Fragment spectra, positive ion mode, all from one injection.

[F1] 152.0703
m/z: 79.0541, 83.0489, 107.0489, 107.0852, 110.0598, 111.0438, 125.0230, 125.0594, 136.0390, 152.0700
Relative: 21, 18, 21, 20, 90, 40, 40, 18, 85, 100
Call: Ion formula C8H10NO2+; adduct and structure open. Retention time: 49 s.
Peaks: 79.0541 C6H7+ (loss of C2H3NO2); 83.0489 C5H7O+ (loss of C3H3NO); 107.0489 C7H7O+ (loss of CH3NO); 110.0598 C6H8NO+ (loss of C2H2O); 111.0438 C6H7O2+ (loss of C2H3N); 125.0594 C7H9O2+ (loss of HCN); 136.0390 C7H6NO2+ (loss of CH4); 152.0700 C8H10NO2+ precursor

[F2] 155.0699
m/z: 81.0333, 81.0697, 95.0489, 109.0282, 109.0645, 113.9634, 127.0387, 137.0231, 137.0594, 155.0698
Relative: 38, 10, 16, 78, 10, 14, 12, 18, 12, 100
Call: Ion formula C8H11O3+; adduct and structure open. Retention time: 50 s.
Peaks: 81.0333 C5H5O+ (loss of C3H6O2); 81.0697 C6H9+ (loss of C2H2O3); 95.0489 C6H7O+ (loss of C2H4O2); 109.0282 C6H5O2+ (loss of C2H6O); 109.0645 C7H9O+ (loss of CH2O2); 127.0387 C6H7O3+ (loss of C2H4); 137.0594 C8H9O2+ (loss of H2O); 155.0698 C8H11O3+ precursor

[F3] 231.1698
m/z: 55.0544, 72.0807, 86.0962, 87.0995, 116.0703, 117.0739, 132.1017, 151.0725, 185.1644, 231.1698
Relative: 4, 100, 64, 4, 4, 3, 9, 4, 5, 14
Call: Likely formula C11H22N2O3 ([M+H]+, ion C11H23N2O3+). Class: Carboxylic acids and derivatives. Retention time: 53 s.
Chance of each structure for C11H22N2O3 [M+H]+: Valylleucine, CC(C)CC(NC(=O)C(N)C(C)C)C(=O)O, p=0.08; ValylIsoleucine, CCC(C)C(NC(=O)C(N)C(C)C)C(=O)O, p=0.05; other, p=0.87
Peaks: 72.0807 C4H10N+ (loss of C7H13NO3); 86.0962 C5H12N+ (loss of C6H11NO3); 116.0703 C5H10NO2+ (loss of C6H13NO); 132.1017 C6H14NO2+ (loss of C5H9NO); 185.1644 C10H21N2O+ (loss of CH2O2); 231.1698 C11H23N2O3+ precursor

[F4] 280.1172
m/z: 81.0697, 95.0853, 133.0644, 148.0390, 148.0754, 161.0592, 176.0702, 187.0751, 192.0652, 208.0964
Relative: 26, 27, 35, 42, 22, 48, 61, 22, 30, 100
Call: Ion formula C14H18NO5+; adduct and structure open. Retention time: 57 s.
Chance of each structure: C=C1C(O)C2(C(=O)N1OC)C(=CCC)C=CC(=O)C2O as [M+H]+, p=0.32; CCC=C1C=CC(=O)C(O)C12C(=O)N(OC)C1(C)OC21 as [M+H]+, p=0.08; CC=CC1C=CC(=O)C(O)C12C(=O)N(OC)C(C)(O)C2O as [M+H-H2O]+, p=0.04; other, p=0.56
Peaks: 81.0697 C6H9+ (loss of C8H9NO5); 95.0853 C7H11+ (loss of C7H7NO5); 133.0644 C9H9O+ (loss of C5H9NO4); 148.0390 C8H6NO2+ (loss of C6H12O3); 148.0754 C9H10NO+ (loss of C5H8O4); 161.0592 C10H9O2+ (loss of C4H9NO3); 176.0702 C10H10NO2+ (loss of C4H8O3); 187.0751 C12H11O2+ (loss of C2H7NO3); 192.0652 C10H10NO3+ (loss of C4H8O2); 208.0964 C11H14NO3+ (loss of C3H4O2)

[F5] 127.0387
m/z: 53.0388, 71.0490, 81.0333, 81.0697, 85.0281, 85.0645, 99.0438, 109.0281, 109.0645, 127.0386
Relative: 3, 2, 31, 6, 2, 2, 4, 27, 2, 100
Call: Ion formula C6H7O3+; adduct and structure open. Retention time: 58 s.
Peaks: 53.0388 C4H5+ (loss of C2H2O3); 71.0490 C4H7O+ (loss of C2O2); 81.0333 C5H5O+ (loss of CH2O2); 85.0281 C4H5O2+ (loss of C2H2O); 99.0438 C5H7O2+ (loss of CO); 109.0281 C6H5O2+ (loss of H2O); 127.0386 C6H7O3+ precursor

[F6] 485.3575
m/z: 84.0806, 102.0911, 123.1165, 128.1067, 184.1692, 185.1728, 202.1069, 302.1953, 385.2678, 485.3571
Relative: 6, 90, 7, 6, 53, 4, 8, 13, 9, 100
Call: Likely formula C26H48N2O6 ([M+H]+, ion C26H49N2O6+). Class: Piperidines. Retention time: 59 s.
Chance of each structure for C26H48N2O6 [M+H]+: CC1(C)CC(OC(=O)CCC(=O)OC2CC(C)(C)N(CCO)C(C)(C)C2)CC(C)(C)N1CCO, p=0.49; CCON1C(C)(C)CC(OC(=O)CCC(=O)OC2CC(C)(C)N(OCC)C(C)(C)C2)CC1(C)C, p=0.05; other, p=0.46
Peaks: 84.0806 C5H10N+; 102.0911 C5H12NO+; 123.1165 C9H15+; 128.1067 C7H14NO+; 184.1692 C11H22NO+; 202.1069 C9H16NO4+; 302.1953 C15H28NO5+ (loss of C11H21NO); 385.2678 C20H37N2O5+ (loss of C6H12O); 485.3571 C26H49N2O6+ precursor

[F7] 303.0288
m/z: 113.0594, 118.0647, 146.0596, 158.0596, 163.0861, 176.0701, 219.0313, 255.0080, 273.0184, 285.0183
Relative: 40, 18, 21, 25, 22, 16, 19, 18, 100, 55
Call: Likely formula C12H12Cl2N2O3 ([M+H]+, ion C12H13Cl2N2O3+). Retention time: 62 s.
Peaks: 113.0594 C6H9O2+ (loss of C6H4Cl2N2O); 118.0647 C8H8N+ (loss of C4H5Cl2NO3); 146.0596 C9H8NO+ (loss of C3H5Cl2NO2); 158.0596 C10H8NO+ (loss of C2H5Cl2NO2); 163.0861 C9H11N2O+ (loss of C3H2Cl2O2); 176.0701 C10H10NO2+ (loss of C2H3Cl2NO); 219.0313 C11H8ClN2O+ (loss of CH5ClO2); 255.0080 C11H9Cl2N2O+ (loss of CH4O2); 273.0184 C11H11Cl2N2O2+ (loss of CH2O); 285.0183 C12H11Cl2N2O2+ (loss of H2O)

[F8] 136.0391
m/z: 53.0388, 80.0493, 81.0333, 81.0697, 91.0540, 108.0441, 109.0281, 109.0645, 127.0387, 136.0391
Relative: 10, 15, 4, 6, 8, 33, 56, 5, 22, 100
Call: Ion formula C7H6NO2+; adduct and structure open. Retention time: 63 s.
Peaks: 53.0388 C4H5+ (loss of C3HNO2); 80.0493 C5H6N+ (loss of C2O2); 81.0333 C5H5O+ (loss of C2HNO); 108.0441 C6H6NO+ (loss of CO); 109.0281 C6H5O2+ (loss of HCN); 136.0391 C7H6NO2+ precursor

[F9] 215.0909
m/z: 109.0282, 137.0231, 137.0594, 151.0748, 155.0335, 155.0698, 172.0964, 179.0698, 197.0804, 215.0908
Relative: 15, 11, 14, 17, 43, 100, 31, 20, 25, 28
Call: Likely formula C10H14O5 ([M+H]+, ion C10H15O5+). Retention time: 64 s.
Peaks: 109.0282 C6H5O2+ (loss of C4H10O3); 137.0231 C7H5O3+ (loss of C3H10O2); 137.0594 C8H9O2+ (loss of C2H6O3); 151.0748 C9H11O2+ (loss of CH2O2 + H2O); 155.0335 C7H7O4+ (loss of C3H8O); 155.0698 C8H11O3+ (loss of C2H4O2); 179.0698 C10H11O3+ (loss of 2 H2O); 197.0804 C10H13O4+ (loss of H2O); 215.0908 C10H15O5+ precursor

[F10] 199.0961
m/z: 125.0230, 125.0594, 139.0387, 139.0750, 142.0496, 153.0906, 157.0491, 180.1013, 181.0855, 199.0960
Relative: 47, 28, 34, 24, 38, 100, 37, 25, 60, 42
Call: Likely formula C10H14O4 ([M+H]+, ion C10H15O4+). Retention time: 65 s.
Peaks: 125.0230 C6H5O3+ (loss of C4H10O); 125.0594 C7H9O2+ (loss of C3H6O2); 139.0387 C7H7O3+ (loss of C3H8O); 139.0750 C8H11O2+ (loss of C2H4O2); 153.0906 C9H13O2+ (loss of CH2O2); 157.0491 C7H9O4+ (loss of C3H6); 181.0855 C10H13O3+ (loss of H2O); 199.0960 C10H15O4+ precursor

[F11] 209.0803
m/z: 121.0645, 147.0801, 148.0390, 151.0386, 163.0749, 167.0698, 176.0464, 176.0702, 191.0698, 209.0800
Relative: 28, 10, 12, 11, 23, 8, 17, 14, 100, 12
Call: Likely formula C11H12O4 ([M+H]+, ion C11H13O4+). Retention time: 65 s.
Peaks: 121.0645 C8H9O+ (loss of C3H4O3); 147.0801 C10H11O+ (loss of CH2O3); 151.0386 C8H7O3+ (loss of C3H6O); 163.0749 C10H11O2+ (loss of CH2O2); 167.0698 C9H11O3+ (loss of C2H2O); 176.0464 C10H8O3+•; 191.0698 C11H11O3+ (loss of H2O); 209.0800 C11H13O4+ precursor

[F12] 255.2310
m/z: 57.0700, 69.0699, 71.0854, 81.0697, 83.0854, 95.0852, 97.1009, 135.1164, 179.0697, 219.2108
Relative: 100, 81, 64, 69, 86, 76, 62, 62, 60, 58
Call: Ion formula C16H31O2+; adduct and structure open. Retention time: 66 s.
Peaks: 57.0700 C4H9+ (loss of C12H22O2); 69.0699 C5H9+ (loss of C11H22O2); 71.0854 C5H11+ (loss of C11H20O2); 81.0697 C6H9+ (loss of C10H22O2); 83.0854 C6H11+ (loss of C10H20O2); 95.0852 C7H11+ (loss of C9H20O2); 97.1009 C7H13+ (loss of C9H18O2); 135.1164 C10H15+ (loss of C6H16O2); 219.2108 C16H27+ (loss of 2 H2O)

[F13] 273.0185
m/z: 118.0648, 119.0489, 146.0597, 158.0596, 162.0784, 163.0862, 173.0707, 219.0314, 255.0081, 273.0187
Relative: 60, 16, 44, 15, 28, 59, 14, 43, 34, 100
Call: Ion formula C11H11Cl2N2O2+; adduct and structure open. Retention time: 68 s.
Peaks: 118.0648 C8H8N+ (loss of C3H3Cl2NO2); 119.0489 C8H7O+ (loss of C3H4Cl2N2O); 146.0597 C9H8NO+ (loss of C2H3Cl2NO); 158.0596 C10H8NO+ (loss of CH3Cl2NO); 162.0784 C9H10N2O+•; 163.0862 C9H11N2O+ (loss of C2Cl2O); 173.0707 C10H9N2O+ (loss of CH2Cl2O); 219.0314 C11H8ClN2O+ (loss of H3ClO); 255.0081 C11H9Cl2N2O+ (loss of H2O); 273.0187 C11H11Cl2N2O2+ precursor

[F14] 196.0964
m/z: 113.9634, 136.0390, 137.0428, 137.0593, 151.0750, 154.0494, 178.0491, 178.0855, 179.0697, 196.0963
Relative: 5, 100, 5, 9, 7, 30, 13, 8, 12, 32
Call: Ion formula C10H14NO3+; adduct and structure open. Retention time: 69 s.
Peaks: 136.0390 C7H6NO2+ (loss of C3H8O); 137.0593 C8H9O2+ (loss of C2H5NO); 151.0750 C9H11O2+ (loss of CH3NO); 154.0494 C7H8NO3+ (loss of C3H6); 178.0855 C10H12NO2+ (loss of H2O); 179.0697 C10H11O3+ (loss of NH3); 196.0963 C10H14NO3+ precursor

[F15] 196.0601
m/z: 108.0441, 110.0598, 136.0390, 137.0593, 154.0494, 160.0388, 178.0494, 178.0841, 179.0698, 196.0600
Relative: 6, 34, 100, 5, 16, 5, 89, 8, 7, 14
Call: Likely formula C9H9NO4 ([M+H]+, ion C9H10NO4+). Retention time: 73 s.
Peaks: 108.0441 C6H6NO+ (loss of C3H4O3); 110.0598 C6H8NO+ (loss of C3H2O3); 136.0390 C7H6NO2+ (loss of C2H4O2); 137.0593 C8H9O2+ (loss of CHNO2); 154.0494 C7H8NO3+ (loss of C2H2O); 160.0388 C9H6NO2+ (loss of 2 H2O); 178.0494 C9H8NO3+ (loss of H2O); 196.0600 C9H10NO4+ precursor

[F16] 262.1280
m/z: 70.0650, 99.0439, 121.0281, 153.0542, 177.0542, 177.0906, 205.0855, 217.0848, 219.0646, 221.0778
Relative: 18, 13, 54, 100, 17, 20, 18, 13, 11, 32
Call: Likely formula C11H16O6 ([M+NH4]+, ion C11H20NO6+). Retention time: 74 s.
Peaks: 99.0439 C5H7O2+ (loss of C6H13NO4); 121.0281 C7H5O2+ (loss of C4H15NO4); 153.0542 C8H9O3+ (loss of C3H11NO3); 177.0542 C10H9O3+ (loss of CH11NO3)

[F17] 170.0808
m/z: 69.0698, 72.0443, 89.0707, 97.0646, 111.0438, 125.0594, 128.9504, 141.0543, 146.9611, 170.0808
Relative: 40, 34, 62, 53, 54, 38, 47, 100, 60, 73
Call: Ion formula C8H12NO3+; adduct and structure open. Retention time: 75 s.
Peaks: 69.0698 C5H9+ (loss of C3H3NO3); 72.0443 C3H6NO+ (loss of C5H6O2); 97.0646 C6H9O+ (loss of C2H3NO2); 111.0438 C6H7O2+ (loss of C2H5NO); 125.0594 C7H9O2+ (loss of CH3NO); 141.0543 C7H9O3+ (loss of CH3N); 170.0808 C8H12NO3+ precursor

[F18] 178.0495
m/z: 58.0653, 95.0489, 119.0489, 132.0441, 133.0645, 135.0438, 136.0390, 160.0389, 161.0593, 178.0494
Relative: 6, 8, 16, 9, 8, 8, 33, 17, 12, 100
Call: Ion formula C9H8NO3+; adduct and structure open. Retention time: 75 s.
Peaks: 95.0489 C6H7O+ (loss of C3HNO2); 119.0489 C8H7O+ (loss of CHNO2); 132.0441 C8H6NO+ (loss of CH2O2); 135.0438 C8H7O2+ (loss of HNCO); 136.0390 C7H6NO2+ (loss of C2H2O); 160.0389 C9H6NO2+ (loss of H2O); 178.0494 C9H8NO3+ precursor

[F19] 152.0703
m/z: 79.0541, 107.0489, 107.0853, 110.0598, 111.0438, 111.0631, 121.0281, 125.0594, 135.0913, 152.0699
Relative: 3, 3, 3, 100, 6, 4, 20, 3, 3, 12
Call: Ion formula C8H10NO2+; adduct and structure open. Retention time: 76 s.
Peaks: 110.0598 C6H8NO+ (loss of C2H2O); 111.0438 C6H7O2+ (loss of C2H3N); 121.0281 C7H5O2+ (loss of CH5N); 152.0699 C8H10NO2+ precursor

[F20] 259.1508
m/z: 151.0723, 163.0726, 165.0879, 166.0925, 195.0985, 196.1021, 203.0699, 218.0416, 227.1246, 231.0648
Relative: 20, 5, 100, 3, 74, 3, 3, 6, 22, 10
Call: Likely formula C9H18N6O3 ([M+H]+, ion C9H19N6O3+). Retention time: 76 s.
Chance of each structure for C9H18N6O3 [M+H]+: COCNc1nc(NCOC)nc(NCOC)n1, p=0.45; COCNc1nc(N)nc(N(COC)COC)n1, p=0.24; other, p=0.31
Peaks: 163.0726 C6H7N6+ (loss of C3H12O3); 165.0879 C6H9N6+ (loss of C3H10O3); 195.0985 C7H11N6O+ (loss of C2H8O2); 227.1246 C8H15N6O2+ (loss of CH4O)

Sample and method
Instrument: Q Exactive
Preparation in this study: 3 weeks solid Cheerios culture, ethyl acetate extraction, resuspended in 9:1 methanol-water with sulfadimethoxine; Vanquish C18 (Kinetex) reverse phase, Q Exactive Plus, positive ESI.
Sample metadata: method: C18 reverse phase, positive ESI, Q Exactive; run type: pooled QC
Project: Chemical and Genetic Fungal Diversity
